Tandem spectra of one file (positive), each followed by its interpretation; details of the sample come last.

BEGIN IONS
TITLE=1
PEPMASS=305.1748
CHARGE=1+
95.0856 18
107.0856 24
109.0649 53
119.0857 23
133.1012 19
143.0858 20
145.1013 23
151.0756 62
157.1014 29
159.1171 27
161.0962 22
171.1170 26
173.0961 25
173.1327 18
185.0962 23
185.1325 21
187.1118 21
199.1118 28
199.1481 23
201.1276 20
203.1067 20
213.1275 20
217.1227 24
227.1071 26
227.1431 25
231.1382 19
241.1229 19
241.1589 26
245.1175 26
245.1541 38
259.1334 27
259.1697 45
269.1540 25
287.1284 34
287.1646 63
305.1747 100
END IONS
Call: Level 3: related to the [M+H]+ ion of parthenolide, C=C1C(=O)OC2C1CCC(C)=CCCC1(C)OC21, with +C3H4O (+56.0262 Da). (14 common, 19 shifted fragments) Ion C18H25O4+, neutral C18H24O4. The link is tentative. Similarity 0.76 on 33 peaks. Retention time: 436 s.
Peak assignments: 95.0856: C7H11+ | 107.0856: C8H11+ | 109.0649: C7H9O+ | 119.0857: C9H11+ | 133.1012: C10H13+ | 143.0858: C11H11+ | 151.0756: C9H11O2+ | 157.1014: C12H13+ | 159.1171: C12H15+ | 161.0962: C11H13O+ | 171.1170: C13H15+ | 173.0961: C12H13O+ | 185.0962: C13H13O+ | 185.1325: C14H17+ | 187.1118: C13H15O+ | 199.1118: C14H15O+ | 201.1276: C14H17O+ | 203.1067: C13H15O2+ | 213.1275: C15H17O+ (C3H8O3 lost) | 217.1227: C14H17O2+ (C4H8O2 lost) | 227.1071: C15H15O2+ (C3H10O2 lost) | 227.1431: C16H19O+ (C2H6O3 lost) | 231.1382: C15H19O2+ (C3H6O2 lost) | 241.1589: C17H21O+ (CH2O2 + H2O lost) | 245.1175: C15H17O3+ (C3H8O lost) | 245.1541: C16H21O2+ (C2H4O2 lost) | 259.1334: C16H19O3+ (C2H6O lost) | 259.1697: C17H23O2+ (CH2O2 lost) | 269.1540: C18H21O2+ (2 H2O lost) | 287.1646: C18H23O3+ (H2O lost) | 305.1747: C18H25O4+ precursor

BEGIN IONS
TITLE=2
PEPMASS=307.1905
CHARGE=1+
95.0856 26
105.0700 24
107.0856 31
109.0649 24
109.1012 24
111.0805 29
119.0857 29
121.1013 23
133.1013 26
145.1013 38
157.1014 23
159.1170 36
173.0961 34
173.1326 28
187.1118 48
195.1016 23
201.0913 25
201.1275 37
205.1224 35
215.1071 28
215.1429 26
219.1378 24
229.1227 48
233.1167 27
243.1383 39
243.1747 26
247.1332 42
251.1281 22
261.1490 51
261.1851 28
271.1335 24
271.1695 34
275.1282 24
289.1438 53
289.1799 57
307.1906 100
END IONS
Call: Ion formula C18H27O4+; adduct and structure open. Retention time: 438 s.
Peak assignments: 95.0856: C7H11+ | 105.0700: C8H9+ | 107.0856: C8H11+ | 109.0649: C7H9O+ | 109.1012: C8H13+ | 111.0805: C7H11O+ | 119.0857: C9H11+ | 121.1013: C9H13+ | 133.1013: C10H13+ | 157.1014: C12H13+ | 159.1170: C12H15+ | 173.0961: C12H13O+ | 173.1326: C13H17+ | 187.1118: C13H15O+ | 195.1016: C11H15O3+ | 201.1275: C14H17O+ | 205.1224: C13H17O2+ | 215.1429: C15H19O+ (C3H8O3 lost) | 219.1378: C14H19O2+ (C4H8O2 lost) | 229.1227: C15H17O2+ (C3H10O2 lost) | 233.1167: C14H17O3+ (C4H10O lost) | 243.1383: C16H19O2+ (C2H8O2 lost) | 243.1747: C17H23O+ (CH2O2 + H2O lost) | 247.1332: C15H19O3+ (C3H8O lost) | 251.1281: C14H19O4+ (C4H8 lost) | 261.1490: C16H21O3+ (C2H6O lost) | 261.1851: C17H25O2+ (CH2O2 lost) | 271.1695: C18H23O2+ (2 H2O lost) | 289.1799: C18H25O3+ (H2O lost) | 307.1906: C18H27O4+ precursor

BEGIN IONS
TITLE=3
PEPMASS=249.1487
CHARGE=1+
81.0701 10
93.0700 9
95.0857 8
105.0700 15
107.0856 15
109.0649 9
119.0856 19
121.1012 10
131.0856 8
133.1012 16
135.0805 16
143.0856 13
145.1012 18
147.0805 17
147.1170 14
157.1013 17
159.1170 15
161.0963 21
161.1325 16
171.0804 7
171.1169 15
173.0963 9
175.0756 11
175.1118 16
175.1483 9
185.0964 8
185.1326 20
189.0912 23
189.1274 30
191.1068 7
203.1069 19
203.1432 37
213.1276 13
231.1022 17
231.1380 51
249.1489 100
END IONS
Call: Ion formula C15H21O3+; adduct and structure open. Likely class: Prenol lipids. Retention time: 438 s.
Peak assignments: 81.0701: C6H9+ | 93.0700: C7H9+ | 95.0857: C7H11+ | 105.0700: C8H9+ | 107.0856: C8H11+ | 109.0649: C7H9O+ | 119.0856: C9H11+ | 121.1012: C9H13+ | 131.0856: C10H11+ | 133.1012: C10H13+ | 135.0805: C9H11O+ | 143.0856: C11H11+ | 147.0805: C10H11O+ | 147.1170: C11H15+ | 157.1013: C12H13+ (C3H8O3 lost) | 159.1170: C12H15+ (C3H6O3 lost) | 161.0963: C11H13O+ (C4H8O2 lost) | 161.1325: C12H17+ (C3H4O3 lost) | 171.0804: C12H11O+ (C3H10O2 lost) | 171.1169: C13H15+ (C2H6O3 lost) | 173.0963: C12H13O+ (C3H8O2 lost) | 175.0756: C11H11O2+ (C4H10O lost) | 175.1118: C12H15O+ (C3H6O2 lost) | 175.1483: C13H19+ (C2H2O3 lost) | 185.0964: C13H13O+ (C2H8O2 lost) | 185.1326: C14H17+ (CH2O2 + H2O lost) | 189.0912: C12H13O2+ (C3H8O lost) | 189.1274: C13H17O+ (C2H4O2 lost) | 191.1068: C12H15O2+ (C3H6O lost) | 203.1069: C13H15O2+ (C2H6O lost) | 203.1432: C14H19O+ (CH2O2 lost) | 213.1276: C15H17O+ (2 H2O lost) | 231.1380: C15H19O2+ (H2O lost) | 249.1489: C15H21O3+ precursor

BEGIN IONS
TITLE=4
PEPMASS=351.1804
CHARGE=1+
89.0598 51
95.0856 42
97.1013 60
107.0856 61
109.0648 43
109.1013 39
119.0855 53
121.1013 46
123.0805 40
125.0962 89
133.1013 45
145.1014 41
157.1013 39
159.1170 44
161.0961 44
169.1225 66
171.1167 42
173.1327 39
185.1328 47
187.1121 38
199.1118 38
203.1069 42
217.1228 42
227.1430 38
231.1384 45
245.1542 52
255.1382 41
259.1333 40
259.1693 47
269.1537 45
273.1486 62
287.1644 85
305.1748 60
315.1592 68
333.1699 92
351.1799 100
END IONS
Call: Ion formula C19H27O6+; adduct and structure open. Retention time: 439 s.
Peak assignments: 89.0598: C4H9O2+ | 95.0856: C7H11+ | 97.1013: C7H13+ | 107.0856: C8H11+ | 109.0648: C7H9O+ | 109.1013: C8H13+ | 119.0855: C9H11+ | 121.1013: C9H13+ | 123.0805: C8H11O+ | 125.0962: C8H13O+ | 133.1013: C10H13+ | 157.1013: C12H13+ | 159.1170: C12H15+ | 161.0961: C11H13O+ | 169.1225: C10H17O2+ | 171.1167: C13H15+ | 173.1327: C13H17+ | 185.1328: C14H17+ | 187.1121: C13H15O+ | 199.1118: C14H15O+ | 203.1069: C13H15O2+ | 217.1228: C14H17O2+ | 227.1430: C16H19O+ | 231.1384: C15H19O2+ | 245.1542: C16H21O2+ | 255.1382: C17H19O2+ (C2H8O4 lost) | 259.1333: C16H19O3+ (C3H8O3 lost) | 259.1693: C17H23O2+ (C2H4O4 lost) | 269.1537: C18H21O2+ (CH6O4 lost) | 273.1486: C17H21O3+ (C2H6O3 lost) | 287.1644: C18H23O3+ (CH2O2 + H2O lost) | 305.1748: C18H25O4+ (CH2O2 lost) | 315.1592: C19H23O4+ (2 H2O lost) | 333.1699: C19H25O5+ (H2O lost) | 351.1799: C19H27O6+ precursor

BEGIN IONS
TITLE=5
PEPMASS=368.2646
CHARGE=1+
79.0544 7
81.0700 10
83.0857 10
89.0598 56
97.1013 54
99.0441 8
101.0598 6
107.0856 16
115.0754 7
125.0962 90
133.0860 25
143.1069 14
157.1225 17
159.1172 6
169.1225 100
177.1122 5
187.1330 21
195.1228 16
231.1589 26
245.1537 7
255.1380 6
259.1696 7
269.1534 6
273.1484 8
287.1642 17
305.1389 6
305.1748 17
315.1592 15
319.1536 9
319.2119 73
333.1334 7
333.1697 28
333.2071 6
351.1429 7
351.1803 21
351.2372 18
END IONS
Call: Ion C17H38NO7+, likely [M+NH4]+ of C17H34O7; structure open. Retention time: 440 s.
Peak assignments: 79.0544: C6H7+ | 81.0700: C6H9+ | 83.0857: C6H11+ | 89.0598: C4H9O2+ | 97.1013: C7H13+ | 99.0441: C5H7O2+ | 101.0598: C5H9O2+ | 107.0856: C8H11+ | 115.0754: C6H11O2+ | 125.0962: C8H13O+ | 133.0860: C6H13O3+ | 143.1069: C8H15O2+ | 157.1225: C9H17O2+ | 159.1172: C12H15+ | 169.1225: C10H17O2+ | 177.1122: C8H17O4+ | 187.1330: C10H19O3+ | 195.1228: C8H19O5+ | 319.2119: C16H31O6+ (CH7NO lost) | 351.2372: C17H35O7+ (NH3 lost)

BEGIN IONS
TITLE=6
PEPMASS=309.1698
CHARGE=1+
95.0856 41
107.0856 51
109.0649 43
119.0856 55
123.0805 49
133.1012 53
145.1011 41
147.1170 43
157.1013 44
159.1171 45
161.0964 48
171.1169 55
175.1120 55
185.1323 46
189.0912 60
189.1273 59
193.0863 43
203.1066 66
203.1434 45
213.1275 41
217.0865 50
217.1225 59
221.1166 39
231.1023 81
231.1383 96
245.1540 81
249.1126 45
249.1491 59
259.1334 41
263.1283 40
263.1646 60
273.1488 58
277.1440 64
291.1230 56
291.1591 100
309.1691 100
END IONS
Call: Ion formula C17H25O5+; adduct and structure open. Retention time: 441 s.
Peak assignments: 95.0856: C7H11+ | 107.0856: C8H11+ | 109.0649: C7H9O+ | 119.0856: C9H11+ | 123.0805: C8H11O+ | 133.1012: C10H13+ | 147.1170: C11H15+ | 157.1013: C12H13+ | 159.1171: C12H15+ | 161.0964: C11H13O+ | 171.1169: C13H15+ | 175.1120: C12H15O+ | 185.1323: C14H17+ | 189.0912: C12H13O2+ | 189.1273: C13H17O+ | 193.0863: C11H13O3+ | 203.1066: C13H15O2+ | 203.1434: C14H19O+ | 213.1275: C15H17O+ (C2H8O4 lost) | 217.1225: C14H17O2+ (C3H8O3 lost) | 221.1166: C13H17O3+ (C4H8O2 lost) | 231.1023: C14H15O3+ (C3H10O2 lost) | 231.1383: C15H19O2+ (C2H6O3 lost) | 245.1540: C16H21O2+ (CH2O2 + H2O lost) | 249.1126: C14H17O4+ (C3H8O lost) | 249.1491: C15H21O3+ (C2H4O2 lost) | 259.1334: C16H19O3+ (CH6O2 lost) | 263.1283: C15H19O4+ (C2H6O lost) | 263.1646: C16H23O3+ (CH2O2 lost) | 273.1488: C17H21O3+ (2 H2O lost) | 277.1440: C16H21O4+ (CH4O lost) | 291.1591: C17H23O4+ (H2O lost) | 309.1691: C17H25O5+ precursor

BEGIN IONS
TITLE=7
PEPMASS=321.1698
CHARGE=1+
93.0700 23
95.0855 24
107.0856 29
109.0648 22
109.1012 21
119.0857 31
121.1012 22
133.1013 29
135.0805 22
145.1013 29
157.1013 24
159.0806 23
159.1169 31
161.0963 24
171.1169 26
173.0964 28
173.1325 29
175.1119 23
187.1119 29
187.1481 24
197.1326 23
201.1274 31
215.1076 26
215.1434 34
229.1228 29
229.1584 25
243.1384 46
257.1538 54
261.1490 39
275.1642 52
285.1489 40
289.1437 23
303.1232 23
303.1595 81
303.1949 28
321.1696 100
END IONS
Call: Ion C18H25O5+, likely [M+H]+ of C18H24O5; structure open. Retention time: 444 s.
Peak assignments: 93.0700: C7H9+ | 95.0855: C7H11+ | 107.0856: C8H11+ | 109.0648: C7H9O+ | 109.1012: C8H13+ | 119.0857: C9H11+ | 121.1012: C9H13+ | 133.1013: C10H13+ | 135.0805: C9H11O+ | 157.1013: C12H13+ | 159.0806: C11H11O+ | 159.1169: C12H15+ | 161.0963: C11H13O+ | 171.1169: C13H15+ | 173.0964: C12H13O+ | 173.1325: C13H17+ | 175.1119: C12H15O+ | 187.1119: C13H15O+ | 187.1481: C14H19+ | 197.1326: C15H17+ | 201.1274: C14H17O+ | 215.1076: C14H15O2+ | 215.1434: C15H19O+ | 229.1228: C15H17O2+ (C3H8O3 lost) | 229.1584: C16H21O+ (C2H4O4 lost) | 243.1384: C16H19O2+ (C2H6O3 lost) | 257.1538: C17H21O2+ (CH2O2 + H2O lost) | 261.1490: C16H21O3+ (C2H4O2 lost) | 275.1642: C17H23O3+ (CH2O2 lost) | 285.1489: C18H21O3+ (2 H2O lost) | 289.1437: C17H21O4+ (CH4O lost) | 303.1595: C18H23O4+ (H2O lost) | 321.1696: C18H25O5+ precursor

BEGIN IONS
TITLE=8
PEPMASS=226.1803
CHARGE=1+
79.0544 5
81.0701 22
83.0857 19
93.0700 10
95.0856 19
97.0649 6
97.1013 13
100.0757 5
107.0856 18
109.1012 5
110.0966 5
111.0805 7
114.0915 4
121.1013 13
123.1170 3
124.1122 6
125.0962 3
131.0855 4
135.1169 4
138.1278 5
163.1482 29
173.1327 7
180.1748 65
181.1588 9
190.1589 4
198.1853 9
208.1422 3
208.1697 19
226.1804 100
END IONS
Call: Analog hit: Brassylic acid | O=C(O)CCCCCCCCCCCC(=O)O | [M+H-H2O]+ | delta -0.9840 | +HN -O. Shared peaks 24, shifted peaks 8. That gives C13H24NO2+. Reads as O replaced by NH (such as acid to amide). Treat the relationship as a lead only. Retention time: 444 s.
Peak assignments: 79.0544: C6H7+ | 81.0701: C6H9+ | 83.0857: C6H11+ | 93.0700: C7H9+ | 95.0856: C7H11+ | 97.0649: C6H9O+ | 97.1013: C7H13+ | 100.0757: C5H10NO+ | 107.0856: C8H11+ | 109.1012: C8H13+ | 110.0966: C7H12N+ | 111.0805: C7H11O+ | 114.0915: C6H12NO+ | 121.1013: C9H13+ | 123.1170: C9H15+ | 124.1122: C8H14N+ | 125.0962: C8H13O+ | 131.0855: C10H11+ (C3H13NO2 lost) | 135.1169: C10H15+ (C3H9NO2 lost) | 138.1278: C9H16N+ (C4H8O2 lost) | 163.1482: C12H19+ (CH5NO2 lost) | 173.1327: C13H17+ (2 H2O + NH3 lost) | 180.1748: C12H22N+ (CH2O2 lost) | 181.1588: C12H21O+ (CH3NO lost) | 190.1589: C13H20N+ (2 H2O lost) | 208.1697: C13H22NO+ (H2O lost) | 226.1804: C13H24NO2+ precursor

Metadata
Source given for the study: environmental samples
Acquired on: Q Exactive
This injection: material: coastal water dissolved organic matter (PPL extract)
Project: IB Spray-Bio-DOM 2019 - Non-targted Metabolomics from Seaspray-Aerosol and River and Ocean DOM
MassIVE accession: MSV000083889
